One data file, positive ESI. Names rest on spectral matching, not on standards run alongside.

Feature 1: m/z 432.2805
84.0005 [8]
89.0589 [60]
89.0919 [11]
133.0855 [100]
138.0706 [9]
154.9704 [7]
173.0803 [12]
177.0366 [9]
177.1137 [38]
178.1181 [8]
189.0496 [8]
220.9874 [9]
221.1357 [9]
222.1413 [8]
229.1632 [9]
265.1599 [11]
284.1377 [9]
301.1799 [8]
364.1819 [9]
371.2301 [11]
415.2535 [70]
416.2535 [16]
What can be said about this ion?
The ion is C18H42NO10+. This ion alone may not settle the call. Retention time: 2.4 min.
Peaks: 415.2535 C18H39O10+ (loss of NH3) | 177.1137 C11H15NO+• | 173.0803 C8H13O4+ | 133.0855 C6H13O3+ | 89.0589 C4H9O2+

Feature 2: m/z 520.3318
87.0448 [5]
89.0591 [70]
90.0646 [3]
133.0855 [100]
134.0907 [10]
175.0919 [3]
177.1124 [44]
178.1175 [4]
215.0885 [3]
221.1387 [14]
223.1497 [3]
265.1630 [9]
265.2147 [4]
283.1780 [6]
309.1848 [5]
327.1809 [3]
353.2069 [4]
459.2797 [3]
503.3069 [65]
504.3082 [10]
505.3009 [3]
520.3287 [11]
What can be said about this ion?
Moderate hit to undecaethylene glycol, OCCOCCOCCOCCOCCOCCOCCOCCOCCOCCOCCO; C22H46O12 as [M+NH4]+. The formula is firmer than the structure. (Organic oxygen compounds > Organooxygen compounds). Retention time: 2.5 min.
Peaks: 520.3287 C22H50NO12+ precursor | 503.3069 C22H47O12+ (loss of NH3) | 221.1387 C10H21O5+ | 177.1124 C8H17O4+ | 133.0855 C6H13O3+ | 89.0591 C4H9O2+

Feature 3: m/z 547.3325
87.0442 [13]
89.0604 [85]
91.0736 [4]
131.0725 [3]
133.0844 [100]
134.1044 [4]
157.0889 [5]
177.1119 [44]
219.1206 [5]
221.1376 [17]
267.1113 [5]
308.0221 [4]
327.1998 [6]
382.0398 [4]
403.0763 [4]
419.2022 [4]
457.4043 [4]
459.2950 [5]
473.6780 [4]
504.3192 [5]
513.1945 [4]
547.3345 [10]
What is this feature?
The ion is C24H51O13+. Likely class: Organooxygen compounds. Retention time: 2.6 min.
Peaks: 547.3345 C24H51O13+ precursor | 327.1998 C14H31O8+ | 221.1376 C10H21O5+ | 219.1206 C10H19O5+ | 177.1119 C8H17O4+ | 133.0844 C6H13O3+ | 89.0604 C4H9O2+ | 87.0442 C4H7O2+

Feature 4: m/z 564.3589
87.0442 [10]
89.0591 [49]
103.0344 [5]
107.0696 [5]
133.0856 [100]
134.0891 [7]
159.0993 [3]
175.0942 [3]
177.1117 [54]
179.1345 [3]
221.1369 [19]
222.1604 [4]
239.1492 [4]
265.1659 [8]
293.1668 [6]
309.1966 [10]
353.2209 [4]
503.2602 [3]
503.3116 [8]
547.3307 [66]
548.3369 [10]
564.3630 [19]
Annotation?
Formula C24H50O13, ion [M+NH4]+. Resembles dodecaethylene glycol (OCCOCCOCCOCCOCCOCCOCCOCCOCCOCCOCCOCCO) but not peak for peak; possibly an isomer. Compound class: Organic oxygen compounds > Organooxygen compounds. Retention time: 2.6 min.
Peaks: 564.3630 C24H54NO13+ precursor | 547.3307 C24H51O13+ (loss of NH3) | 221.1369 C10H21O5+ | 177.1117 C8H17O4+ | 133.0856 C6H13O3+ | 89.0591 C4H9O2+ | 87.0442 C4H7O2+

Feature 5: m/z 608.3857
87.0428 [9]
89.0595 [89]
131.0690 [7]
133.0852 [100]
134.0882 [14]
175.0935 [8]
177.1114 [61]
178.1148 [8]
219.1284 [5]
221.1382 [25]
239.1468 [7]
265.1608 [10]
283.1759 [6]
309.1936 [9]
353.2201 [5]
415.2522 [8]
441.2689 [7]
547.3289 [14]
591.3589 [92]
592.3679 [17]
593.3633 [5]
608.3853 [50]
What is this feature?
C26H54O14, [M+NH4]+: HO-PEG13-OH or an isomer (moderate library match). OCCOCCOCCOCCOCCOCCOCCOCCOCCOCCOCCOCCOCCO. Retention time: 2.6 min.
Peaks: 608.3853 C26H58NO14+ precursor | 221.1382 C10H21O5+ | 177.1114 C8H17O4+ | 133.0852 C6H13O3+ | 89.0595 C4H9O2+ | 87.0428 C4H7O2+

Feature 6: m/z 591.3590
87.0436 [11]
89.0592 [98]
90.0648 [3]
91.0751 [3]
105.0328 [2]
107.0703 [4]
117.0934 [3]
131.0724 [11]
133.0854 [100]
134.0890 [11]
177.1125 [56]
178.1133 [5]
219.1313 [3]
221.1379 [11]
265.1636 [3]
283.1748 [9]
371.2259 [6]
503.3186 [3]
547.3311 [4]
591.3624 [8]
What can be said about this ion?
Level 3: C26H54O14 | [M+H]+ | HO-PEG13-OH or isomer | OCCOCCOCCOCCOCCOCCOCCOCCOCCOCCOCCOCCOCCO May be an in-source fragment of scan 5. Retention time: 2.6 min.
Peaks: 591.3624 C26H55O14+ precursor | 265.1636 C12H25O6+ | 221.1379 C10H21O5+ | 177.1125 C8H17O4+ | 133.0854 C6H13O3+ | 89.0592 C4H9O2+ | 87.0436 C4H7O2+

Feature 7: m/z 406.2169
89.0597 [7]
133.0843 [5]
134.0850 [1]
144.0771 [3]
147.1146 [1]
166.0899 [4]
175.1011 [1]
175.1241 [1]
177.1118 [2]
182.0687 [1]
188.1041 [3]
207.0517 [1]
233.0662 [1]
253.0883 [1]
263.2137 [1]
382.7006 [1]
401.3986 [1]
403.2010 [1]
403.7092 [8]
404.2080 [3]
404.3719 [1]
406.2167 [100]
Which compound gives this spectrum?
No confident match or formula. Retention time: 2.7 min.

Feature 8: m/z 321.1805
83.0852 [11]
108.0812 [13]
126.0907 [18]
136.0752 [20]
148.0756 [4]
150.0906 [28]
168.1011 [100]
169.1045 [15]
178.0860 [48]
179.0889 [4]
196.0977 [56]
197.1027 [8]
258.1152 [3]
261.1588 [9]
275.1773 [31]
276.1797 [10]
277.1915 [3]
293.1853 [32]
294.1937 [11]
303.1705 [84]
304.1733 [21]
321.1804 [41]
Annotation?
C17H25N2O4+; most likely C17H24N2O4 as [M+H]+. No structure assigned. Retention time: 2.8 min.
Peaks: 321.1804 C17H25N2O4+ precursor | 303.1705 C17H23N2O3+ (loss of H2O) | 293.1853 C16H25N2O3+ (loss of CO) | 261.1588 C15H21N2O2+ (loss of C2H4O2) | 178.0860 C10H12NO2+ (loss of C7H13NO2) | 168.1011 C9H14NO2+ (loss of C8H11NO2) | 150.0906 C9H12NO+ (loss of C8H13NO3) | 136.0752 C8H10NO+ (loss of C9H15NO3) | 126.0907 C7H12NO+ (loss of C10H13NO3) | 108.0812 C7H10N+ | 83.0852 C6H11+

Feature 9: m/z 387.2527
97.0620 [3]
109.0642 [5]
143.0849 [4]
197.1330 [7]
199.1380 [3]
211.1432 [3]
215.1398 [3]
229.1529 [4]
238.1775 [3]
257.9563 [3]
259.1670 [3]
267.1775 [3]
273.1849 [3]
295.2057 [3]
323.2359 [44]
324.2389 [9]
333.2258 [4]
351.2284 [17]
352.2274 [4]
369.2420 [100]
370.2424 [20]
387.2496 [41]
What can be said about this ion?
C24H35O4+; most likely C24H34O4 as [M+H]+. No structure assigned. Likely class: Steroids and steroid derivatives. Retention time: 3.6 min.
Candidates for C24H34O4 [M+H]+, with the chance of each: 3,12-Dioxochol-4-en-24-oic Acid, CC(CCC(=O)O)C1CCC2C3CCC4=CC(=O)CCC4(C)C3CC(=O)C12C 0.40 | CC12CCC(=O)C=C1CCC1C2CCC2(C)C1C1CCC1C2(O)CCC(=O)O 0.03 | other 0.57
Peaks: 387.2496 C24H35O4+ precursor | 369.2420 C24H33O3+ (loss of H2O) | 351.2284 C24H31O2+ (loss of 2 H2O) | 323.2359 C23H31O+ (loss of CH2O2 + H2O) | 197.1330 C15H17+ (loss of C9H18O4) | 143.0849 C11H11+ | 109.0642 C7H9O+

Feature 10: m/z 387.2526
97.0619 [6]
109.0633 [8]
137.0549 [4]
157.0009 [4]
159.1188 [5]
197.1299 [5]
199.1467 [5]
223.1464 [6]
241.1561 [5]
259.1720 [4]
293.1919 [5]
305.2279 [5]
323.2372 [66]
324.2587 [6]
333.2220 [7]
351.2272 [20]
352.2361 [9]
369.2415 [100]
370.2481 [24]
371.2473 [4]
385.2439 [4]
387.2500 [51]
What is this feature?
C24H35O4+; most likely C24H34O4 as [M+H]+. No structure assigned. Likely class: Steroids and steroid derivatives. Retention time: 3.6 min.
Candidates for C24H34O4 [M+H]+, with the chance of each: 3,12-Dioxochol-4-en-24-oic Acid, CC(CCC(=O)O)C1CCC2C3CCC4=CC(=O)CCC4(C)C3CC(=O)C12C 0.40 | CC12CCC(=O)C=C1CCC1C2CCC2(C)C1C1CCC1C2(O)CCC(=O)O 0.03 | other 0.57
Peaks: 370.2481 C24H34O3+• | 369.2415 C24H33O3+ (loss of H2O) | 333.2220 C24H29O+ (loss of 3 H2O) | 323.2372 C23H31O+ (loss of CH2O2 + H2O) | 223.1464 C17H19+ (loss of C7H16O4) | 199.1467 C15H19+ (loss of C9H16O4)

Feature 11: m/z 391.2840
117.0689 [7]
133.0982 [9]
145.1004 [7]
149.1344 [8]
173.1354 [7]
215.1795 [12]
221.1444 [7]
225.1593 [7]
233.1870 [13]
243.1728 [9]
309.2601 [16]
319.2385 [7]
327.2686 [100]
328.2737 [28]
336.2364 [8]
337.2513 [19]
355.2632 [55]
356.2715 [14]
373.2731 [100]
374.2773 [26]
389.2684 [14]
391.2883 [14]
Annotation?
The ion is C24H39O4+. Likely class: Steroids and steroid derivatives. Retention time: 3.6 min.
Peaks: 373.2731 C24H37O3+ (loss of H2O) | 356.2715 C24H36O2+• | 355.2632 C24H35O2+ (loss of 2 H2O) | 337.2513 C24H33O+ (loss of 3 H2O) | 327.2686 C23H35O+ (loss of CH2O2 + H2O) | 243.1728 C17H23O+ (loss of C7H16O3) | 215.1795 C16H23+ (loss of C8H16O4) | 145.1004 C11H13+ | 117.0689 C9H9+

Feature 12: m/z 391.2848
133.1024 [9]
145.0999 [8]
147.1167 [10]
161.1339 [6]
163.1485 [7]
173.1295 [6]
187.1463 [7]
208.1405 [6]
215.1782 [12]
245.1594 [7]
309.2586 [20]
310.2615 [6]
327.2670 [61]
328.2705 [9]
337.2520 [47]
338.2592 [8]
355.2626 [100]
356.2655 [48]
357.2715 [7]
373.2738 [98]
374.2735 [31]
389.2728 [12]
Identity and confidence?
C24H38O4, [M+H]+: 12-Ketolithocholic acid or an isomer (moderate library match). CC(CCC(=O)O)C1CCC2C3CCC4CC(O)CCC4(C)C3CC(=O)C12C The isomer 3a,7k-chenodeoxy-cholic-acid (CC(CCC(=O)O)C1CCC2C3C(=O)CC4CC(O)CCC4(C)C3CCC12C) fits about as well. Compound class: Lipids and lipid-like molecules > Steroids and steroid derivatives. Retention time: 3.7 min.
Peaks: 373.2738 C24H37O3+ (loss of H2O) | 355.2626 C24H35O2+ (loss of 2 H2O) | 337.2520 C24H33O+ (loss of 3 H2O) | 327.2670 C23H35O+ (loss of CH2O2 + H2O) | 309.2586 C23H33+ (loss of CH6O4) | 215.1782 C16H23+ (loss of C8H16O4) | 163.1485 C12H19+ | 145.0999 C11H13+

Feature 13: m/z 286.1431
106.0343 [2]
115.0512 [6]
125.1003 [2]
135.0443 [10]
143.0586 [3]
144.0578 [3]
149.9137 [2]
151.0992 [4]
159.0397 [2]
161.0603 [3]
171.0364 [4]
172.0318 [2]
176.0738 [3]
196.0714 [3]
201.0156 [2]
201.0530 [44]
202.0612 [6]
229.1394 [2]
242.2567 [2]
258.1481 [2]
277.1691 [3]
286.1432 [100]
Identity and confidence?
The ion is C17H20NO3+. Likely class: Benzodioxoles. Retention time: 3.8 min.
Peaks: 286.1432 C17H20NO3+ precursor | 258.1481 C16H20NO2+ (loss of CO) | 202.0612 C12H10O3+• | 201.0530 C12H9O3+ (loss of C5H11N) | 135.0443 C8H7O2+ (loss of C9H13NO)

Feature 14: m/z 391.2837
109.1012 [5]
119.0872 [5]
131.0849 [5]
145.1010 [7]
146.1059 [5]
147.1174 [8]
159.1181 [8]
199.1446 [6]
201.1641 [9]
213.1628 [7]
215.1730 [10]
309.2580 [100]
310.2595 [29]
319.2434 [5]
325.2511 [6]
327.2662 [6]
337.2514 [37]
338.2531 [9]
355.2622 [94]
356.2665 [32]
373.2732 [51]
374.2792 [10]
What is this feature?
C24H38O4, [M+H]+: 12-Ketolithocholic acid or an isomer (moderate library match). CC(CCC(=O)O)C1CCC2C3CCC4CC(O)CCC4(C)C3CC(=O)C12C. Belongs to Steroids and steroid derivatives. Retention time: 3.9 min.
Peaks: 373.2732 C24H37O3+ (loss of H2O) | 355.2622 C24H35O2+ (loss of 2 H2O) | 337.2514 C24H33O+ (loss of 3 H2O) | 327.2662 C23H35O+ (loss of CH2O2 + H2O) | 309.2580 C23H33+ (loss of CH6O4) | 213.1628 C16H21+ (loss of C8H18O4) | 201.1641 C15H21+ (loss of C9H18O4) | 145.1010 C11H13+

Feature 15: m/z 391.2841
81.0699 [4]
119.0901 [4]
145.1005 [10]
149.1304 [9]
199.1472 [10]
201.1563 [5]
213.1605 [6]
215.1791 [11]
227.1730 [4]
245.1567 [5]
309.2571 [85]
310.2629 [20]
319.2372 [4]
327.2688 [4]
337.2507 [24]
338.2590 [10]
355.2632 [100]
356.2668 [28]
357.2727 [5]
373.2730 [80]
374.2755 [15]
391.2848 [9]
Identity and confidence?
12-Ketolithocholic acid, C24H38O4, [M+H]+, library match (level 2). SMILES C1CC(C(C)CCC(=O)O)C2(C)C(=O)CC3C(CCC4CC(O)CCC43C)C12. (Steroids and steroid derivatives). Retention time: 3.9 min.
Peaks: 391.2848 C24H39O4+ precursor | 373.2730 C24H37O3+ (loss of H2O) | 355.2632 C24H35O2+ (loss of 2 H2O) | 337.2507 C24H33O+ (loss of 3 H2O) | 327.2688 C23H35O+ (loss of CH2O2 + H2O) | 309.2571 C23H33+ (loss of CH6O4) | 215.1791 C16H23+ (loss of C8H16O4) | 199.1472 C15H19+ (loss of C9H20O4) | 145.1005 C11H13+

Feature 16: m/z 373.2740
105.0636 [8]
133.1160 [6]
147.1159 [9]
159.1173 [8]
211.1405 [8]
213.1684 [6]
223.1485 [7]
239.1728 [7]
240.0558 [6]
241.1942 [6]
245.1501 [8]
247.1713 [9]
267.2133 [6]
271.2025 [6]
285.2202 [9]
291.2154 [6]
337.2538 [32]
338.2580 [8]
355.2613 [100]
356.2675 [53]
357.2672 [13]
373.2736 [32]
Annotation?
The ion is C24H37O3+. Retention time: 4.2 min.
Peaks: 373.2736 C24H37O3+ precursor | 356.2675 C24H36O2+• | 355.2613 C24H35O2+ (loss of H2O) | 285.2202 C20H29O+ (loss of C4H8O2) | 241.1942 C18H25+ (loss of C6H12O3) | 159.1173 C12H15+ | 147.1159 C11H15+

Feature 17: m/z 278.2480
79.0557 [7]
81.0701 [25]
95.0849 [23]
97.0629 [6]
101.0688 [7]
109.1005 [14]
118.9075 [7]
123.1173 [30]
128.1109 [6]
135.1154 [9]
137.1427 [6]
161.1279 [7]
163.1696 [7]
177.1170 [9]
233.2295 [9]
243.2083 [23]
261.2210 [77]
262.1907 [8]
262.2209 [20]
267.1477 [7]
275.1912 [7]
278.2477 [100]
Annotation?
The ion is C18H32NO+. Retention time: 5.4 min.
Peaks: 278.2477 C18H32NO+ precursor | 261.2210 C18H29O+ (loss of NH3) | 243.2083 C18H27+ (loss of H2O + NH3) | 135.1154 C10H15+ (loss of C8H17NO) | 123.1173 C9H15+ (loss of C9H17NO) | 109.1005 C8H13+ (loss of C10H19NO) | 95.0849 C7H11+ (loss of C11H21NO) | 81.0701 C6H9+ (loss of C12H23NO)

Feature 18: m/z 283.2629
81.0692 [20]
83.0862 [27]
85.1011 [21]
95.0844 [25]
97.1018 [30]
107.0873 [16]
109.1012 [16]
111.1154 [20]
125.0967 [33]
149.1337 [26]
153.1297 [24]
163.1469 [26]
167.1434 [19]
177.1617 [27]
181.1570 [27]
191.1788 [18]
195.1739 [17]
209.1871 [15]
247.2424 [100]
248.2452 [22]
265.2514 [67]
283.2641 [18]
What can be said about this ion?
The ion is C18H35O2+. Retention time: 5.4 min.
Peaks: 283.2641 C18H35O2+ precursor | 265.2514 C18H33O+ (loss of H2O) | 247.2424 C18H31+ (loss of 2 H2O) | 195.1739 C13H23O+ (loss of C5H12O) | 181.1570 C12H21O+ (loss of C6H14O) | 167.1434 C11H19O+ (loss of C7H16O) | 109.1012 C8H13+ (loss of C10H22O2) | 97.1018 C7H13+ (loss of C11H22O2) | 95.0844 C7H11+ (loss of C11H24O2) | 85.1011 C6H13+ (loss of C12H22O2) | 83.0862 C6H11+ | 81.0692 C6H9+

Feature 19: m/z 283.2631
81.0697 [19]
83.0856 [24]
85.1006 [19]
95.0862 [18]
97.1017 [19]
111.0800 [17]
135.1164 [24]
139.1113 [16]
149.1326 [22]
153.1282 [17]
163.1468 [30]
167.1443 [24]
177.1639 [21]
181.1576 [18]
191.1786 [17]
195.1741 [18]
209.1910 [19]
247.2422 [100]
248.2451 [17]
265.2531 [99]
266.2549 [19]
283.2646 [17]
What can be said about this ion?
The ion is C18H35O2+. Retention time: 5.4 min.
Peaks: 283.2646 C18H35O2+ precursor | 265.2531 C18H33O+ (loss of H2O) | 247.2422 C18H31+ (loss of 2 H2O) | 195.1741 C13H23O+ (loss of C5H12O) | 181.1576 C12H21O+ (loss of C6H14O) | 149.1326 C11H17+ (loss of C7H18O2) | 139.1113 C9H15O+ (loss of C9H20O) | 135.1164 C10H15+ (loss of C8H20O2) | 111.0800 C7H11O+ (loss of C11H24O) | 97.1017 C7H13+ (loss of C11H22O2) | 95.0862 C7H11+ (loss of C11H24O2) | 85.1006 C6H13+ (loss of C12H22O2) | 83.0856 C6H11+ | 81.0697 C6H9+

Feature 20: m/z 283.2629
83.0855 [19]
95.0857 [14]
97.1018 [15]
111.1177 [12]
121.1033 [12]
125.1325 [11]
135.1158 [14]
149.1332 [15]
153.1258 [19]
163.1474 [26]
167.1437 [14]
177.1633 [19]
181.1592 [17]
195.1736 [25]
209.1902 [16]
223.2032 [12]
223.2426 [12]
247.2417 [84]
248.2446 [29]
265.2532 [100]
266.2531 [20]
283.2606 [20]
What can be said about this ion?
The ion is C18H35O2+. Retention time: 5.5 min.
Peaks: 283.2606 C18H35O2+ precursor | 265.2532 C18H33O+ (loss of H2O) | 247.2417 C18H31+ (loss of 2 H2O) | 223.2426 C16H31+ (loss of C2H4O2) | 209.1902 C14H25O+ (loss of C4H10O) | 195.1736 C13H23O+ (loss of C5H12O) | 153.1258 C10H17O+ (loss of C8H18O) | 135.1158 C10H15+ (loss of C8H20O2) | 125.1325 C9H17+ (loss of C9H18O2) | 97.1018 C7H13+ (loss of C11H22O2) | 95.0857 C7H11+ (loss of C11H24O2) | 83.0855 C6H11+

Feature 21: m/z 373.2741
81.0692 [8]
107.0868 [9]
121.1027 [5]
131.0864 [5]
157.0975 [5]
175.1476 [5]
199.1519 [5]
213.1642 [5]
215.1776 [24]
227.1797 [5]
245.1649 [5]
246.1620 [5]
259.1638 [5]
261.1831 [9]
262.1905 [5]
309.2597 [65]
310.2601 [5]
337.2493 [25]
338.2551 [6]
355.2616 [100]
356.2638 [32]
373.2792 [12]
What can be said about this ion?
The ion is C24H37O3+. Likely class: Steroids and steroid derivatives. Retention time: 5.5 min.
Peaks: 355.2616 C24H35O2+ (loss of H2O) | 337.2493 C24H33O+ (loss of 2 H2O) | 261.1831 C17H25O2+ (loss of C7H12O) | 227.1797 C17H23+ (loss of C7H14O3) | 215.1776 C16H23+ (loss of C8H14O3) | 213.1642 C16H21+ (loss of C8H16O3) | 175.1476 C13H19+ (loss of C11H18O3) | 81.0692 C6H9+

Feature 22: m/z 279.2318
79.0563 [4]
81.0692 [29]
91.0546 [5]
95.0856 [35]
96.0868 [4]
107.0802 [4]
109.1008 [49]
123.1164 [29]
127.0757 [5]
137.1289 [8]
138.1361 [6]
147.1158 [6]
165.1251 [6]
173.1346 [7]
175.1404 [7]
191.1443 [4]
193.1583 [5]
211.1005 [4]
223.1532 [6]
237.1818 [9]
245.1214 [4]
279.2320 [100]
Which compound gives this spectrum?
The ion is C18H31O2+. Retention time: 6.0 min.
Peaks: 279.2320 C18H31O2+ precursor | 193.1583 C13H21O+ (loss of C5H10O) | 147.1158 C11H15+ (loss of C7H16O2) | 127.0757 C7H11O2+ (loss of C11H20) | 123.1164 C9H15+ (loss of C9H16O2) | 109.1008 C8H13+ (loss of C10H18O2) | 95.0856 C7H11+ (loss of C11H20O2) | 91.0546 C7H7+ (loss of C11H24O2) | 81.0692 C6H9+ (loss of C12H22O2)

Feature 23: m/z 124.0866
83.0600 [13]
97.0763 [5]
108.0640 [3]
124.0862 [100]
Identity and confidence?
The ion is C6H10N3+. Retention time: 8.4 min.
Peaks: 124.0862 C6H10N3+ precursor | 97.0763 C5H9N2+ (loss of HCN) | 83.0600 C4H7N2+ (loss of C2H3N)

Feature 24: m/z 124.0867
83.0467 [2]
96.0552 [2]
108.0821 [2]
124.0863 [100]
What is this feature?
C6H10N3+; most likely C6H9N3 as [M+H]+. No structure assigned. Retention time: 8.7 min.
Candidates for C6H9N3 [M+H]+, with the chance of each: 5,6,7,8-tetrahydro-[1,2,4]triazolo[4,3-a]pyridine, c1nnc2n1CCCC2 0.06 | 5-prop-2-enyl-1H-imidazol-2-amine, C=CCc1cnc(N)[nH]1 0.04 | 2-ethyl-4-methylidenepyrazol-3-imine, C=C1C=NN(CC)C1=N 0.04 | other 0.86
Peaks: 124.0863 C6H10N3+ precursor | 96.0552 C4H6N3+ (loss of C2H4)

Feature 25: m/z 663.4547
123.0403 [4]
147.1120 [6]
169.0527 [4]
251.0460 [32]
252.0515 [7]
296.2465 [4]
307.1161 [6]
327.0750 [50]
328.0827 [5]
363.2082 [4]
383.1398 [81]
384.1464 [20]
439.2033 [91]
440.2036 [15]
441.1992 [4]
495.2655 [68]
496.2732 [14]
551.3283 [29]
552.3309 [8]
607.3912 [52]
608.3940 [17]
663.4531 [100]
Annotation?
[M+H]+ of C42H63O4P. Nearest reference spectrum Tris(2,4-di-tert-butylphenyl)phosphate, CC(C)(C)c1ccc(OP(=O)(Oc2ccc(C(C)(C)C)cc2C(C)(C)C)Oc2ccc(C(C)(C)C)cc2C(C)(C)C)c(C(C)(C)C)c1; the fit is partial, so an isomer is as likely. (Organic acids and derivatives / Organic phosphoric acids and derivatives). Retention time: 9.9 min.
Peaks: 663.4531 C42H64O4P+ precursor | 607.3912 C38H56O4P+ (loss of C4H8) | 551.3283 C34H48O4P+ (loss of C8H16) | 496.2732 C30H41O4P+• | 495.2655 C30H40O4P+ (loss of C12H24) | 439.2033 C26H32O4P+ | 384.1464 C22H25O4P+• | 383.1398 C22H24O4P+ | 327.0750 C18H16O4P+

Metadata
Organism or sample type: Homo sapiens
Mass spectrometer: maXis
Sample metadata: method: reverse phase C18, ESI positive, maXis II; material: feces; extract: methanol-water (1:1); clinical group: healthy
Dataset: twin study
Keywords: fecal, NAFLD, twins
Repository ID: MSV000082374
